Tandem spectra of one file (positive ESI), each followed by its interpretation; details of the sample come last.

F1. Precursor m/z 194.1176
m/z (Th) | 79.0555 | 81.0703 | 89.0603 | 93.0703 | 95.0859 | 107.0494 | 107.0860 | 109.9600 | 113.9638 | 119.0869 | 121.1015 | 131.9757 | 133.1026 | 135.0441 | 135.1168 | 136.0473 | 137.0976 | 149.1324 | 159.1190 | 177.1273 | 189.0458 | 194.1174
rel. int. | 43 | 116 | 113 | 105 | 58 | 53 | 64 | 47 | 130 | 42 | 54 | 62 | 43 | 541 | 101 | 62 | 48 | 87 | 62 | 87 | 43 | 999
ann | - | C6H9+ | - | C7H9+ | C7H11+ (loss of C4H5NO2) | C7H7O+ (loss of C4H9NO) | C8H11+ (loss of C3H5NO2) | - | - | - | - | - | - | C8H7O2+ (loss of C3H9N) | C10H15+ (loss of CHNO2) | - | - | - | - | - | - | precursor
Annotation?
The ion is C11H16NO2+. RT 3.3 min.

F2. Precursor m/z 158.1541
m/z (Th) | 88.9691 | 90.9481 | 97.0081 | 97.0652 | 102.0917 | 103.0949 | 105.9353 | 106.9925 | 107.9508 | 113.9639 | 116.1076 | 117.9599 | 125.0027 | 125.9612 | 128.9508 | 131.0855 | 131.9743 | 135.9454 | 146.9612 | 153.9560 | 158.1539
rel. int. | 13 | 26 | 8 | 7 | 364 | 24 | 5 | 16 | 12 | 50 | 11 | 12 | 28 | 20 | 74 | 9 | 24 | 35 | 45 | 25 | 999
ann | - | - | - | - | C5H12NO+ (loss of C4H8) | - | - | - | - | - | - | - | - | - | - | - | - | - | - | - | precursor
Best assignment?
Ion C9H20NO+, likely [M+H]+ of C9H19NO; structure open. RT 3.4 min.

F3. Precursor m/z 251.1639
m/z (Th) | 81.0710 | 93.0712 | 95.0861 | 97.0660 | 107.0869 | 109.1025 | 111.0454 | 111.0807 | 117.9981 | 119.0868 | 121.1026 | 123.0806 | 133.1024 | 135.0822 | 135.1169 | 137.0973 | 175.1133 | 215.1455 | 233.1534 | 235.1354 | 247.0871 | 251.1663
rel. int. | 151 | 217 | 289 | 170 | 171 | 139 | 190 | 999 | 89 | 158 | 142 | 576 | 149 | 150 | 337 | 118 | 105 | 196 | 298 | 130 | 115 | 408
ann | C6H9+ | - | C7H11+ | C6H9O+ | - | - | - | C7H11O+ | - | C9H11+ | - | C8H11O+ | C10H13+ | - | C10H15+ | C9H13O+ | - | - | C15H21O2+ (loss of H2O) | - | - | precursor
Which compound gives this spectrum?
Ion C15H23O3+, likely [M+H]+ of C15H22O3; structure open. RT 3.4 min.

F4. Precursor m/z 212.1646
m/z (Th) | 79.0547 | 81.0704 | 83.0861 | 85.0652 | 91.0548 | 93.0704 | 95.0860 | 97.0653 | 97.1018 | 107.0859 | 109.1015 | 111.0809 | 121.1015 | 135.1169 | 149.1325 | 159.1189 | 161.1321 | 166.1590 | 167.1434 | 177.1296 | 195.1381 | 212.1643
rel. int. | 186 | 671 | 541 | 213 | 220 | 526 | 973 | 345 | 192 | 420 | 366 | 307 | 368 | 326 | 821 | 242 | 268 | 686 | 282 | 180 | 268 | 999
ann | C6H7+ | C6H9+ | C6H11+ | C5H9O+ | C7H7+ | C7H9+ | C7H11+ | C6H9O+ | C7H13+ | C8H11+ | C8H13+ | C7H11O+ | - | C10H15+ (loss of C2H7NO2) | C11H17+ (loss of CH5NO2) | - | - | C11H20N+ (loss of CH2O2) | C11H19O+ (loss of CH3NO) | - | C12H19O2+ (loss of NH3) | precursor
Identity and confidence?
The ion is C12H22NO2+. RT 3.4 min.

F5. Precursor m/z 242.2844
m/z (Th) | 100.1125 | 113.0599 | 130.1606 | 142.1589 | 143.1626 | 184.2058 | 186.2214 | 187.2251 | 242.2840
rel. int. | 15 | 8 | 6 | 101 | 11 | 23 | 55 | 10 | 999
ann | C6H14N+ | - | - | C9H20N+ | - | C12H26N+ (loss of C4H10) | C12H28N+ (loss of C4H8) | - | precursor
Annotation?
Best structure, with high confidence: Tetrabutylammonium, CCCC[N+](CCCC)(CCCC)CCCC (C16H36N, [M]+). RT 3.4 min.
Candidates for C16H36N [M]+, with the chance of each: Tetrabutylammonium, CCCC[N+](CCCC)(CCCC)CCCC (0.97); other (0.03)

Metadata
Mass spectrometer: Orbitrap (Q-Exactive)
Preparation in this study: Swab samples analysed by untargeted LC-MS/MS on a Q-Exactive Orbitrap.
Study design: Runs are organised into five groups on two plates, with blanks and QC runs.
Run type: pooled QC
